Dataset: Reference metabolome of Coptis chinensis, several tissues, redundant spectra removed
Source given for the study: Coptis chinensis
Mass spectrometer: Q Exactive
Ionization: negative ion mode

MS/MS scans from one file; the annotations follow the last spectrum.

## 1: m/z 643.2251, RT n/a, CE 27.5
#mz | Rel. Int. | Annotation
59.0139 | 50 | C2H3O2-
71.0140 | 45 | C3H3O2-
75.0086 | 53 | C2H3O3-
85.0294 | 180 | C4H5O2-
89.0244 | 50 | C3H5O3-
119.0501 | 507 | C8H7O-
135.0300 | 591 | C4H7O5-
163.0401 | 853 | C9H7O3-
191.0563 | 129 | C7H11O6-
217.0870 | 235 | C13H13O3-
261.0771 | 54 | C14H13O5-
643.2249 | 1000 | precursor
## 2: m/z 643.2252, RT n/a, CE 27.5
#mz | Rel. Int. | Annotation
59.0139 | 41 | C2H3O2-
71.0138 | 40 | C3H3O2-
75.0086 | 51 | C2H3O3-
85.0294 | 185 | C4H5O2-
119.0502 | 522 | C8H7O-
135.0300 | 595 | C4H7O5-
163.0401 | 889 | C9H7O3-
217.0870 | 276 | C13H13O3-
261.0769 | 64 | C14H13O5-
281.0674 | 38 | C13H13O7-
643.2253 | 1000 | precursor
## 3: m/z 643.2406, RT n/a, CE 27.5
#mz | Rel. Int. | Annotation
59.0139 | 153 | C2H3O2-
71.0138 | 216 | C3H3O2-
85.0294 | 124 | C4H5O2-
101.0243 | 164 | C4H5O3-
113.0244 | 110 | C5H5O3-
137.0242 | 120 | C7H5O3-
165.0191 | 634 | C8H5O4-
166.0269 | 173 | C8H6O4-•
179.0351 | 267 | C9H7O4-
180.0428 | 1000 | C9H8O4-•
181.0506 | 324 | C9H9O4-
195.0665 | 936 | C10H11O4-
205.0510 | 128 | C11H9O4-
210.0531 | 205 | C10H10O5-•
225.0768 | 468 | C11H13O5-
417.1561 | 413 | C22H25O8-
595.2192 | 557 | C32H35O11-
643.2411 | 260 | precursor

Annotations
1 (643.2251): Composition C29H39O16-; not identified further. (p = 0.95)
2 (643.2252): Likely formula C29H40O16 ([M-H]-, ion C29H39O16-). (p = 0.75)
3 (643.2406): Composition C33H39O13-; not identified further. Likely class: Furanoid lignans. (p = 0.99)
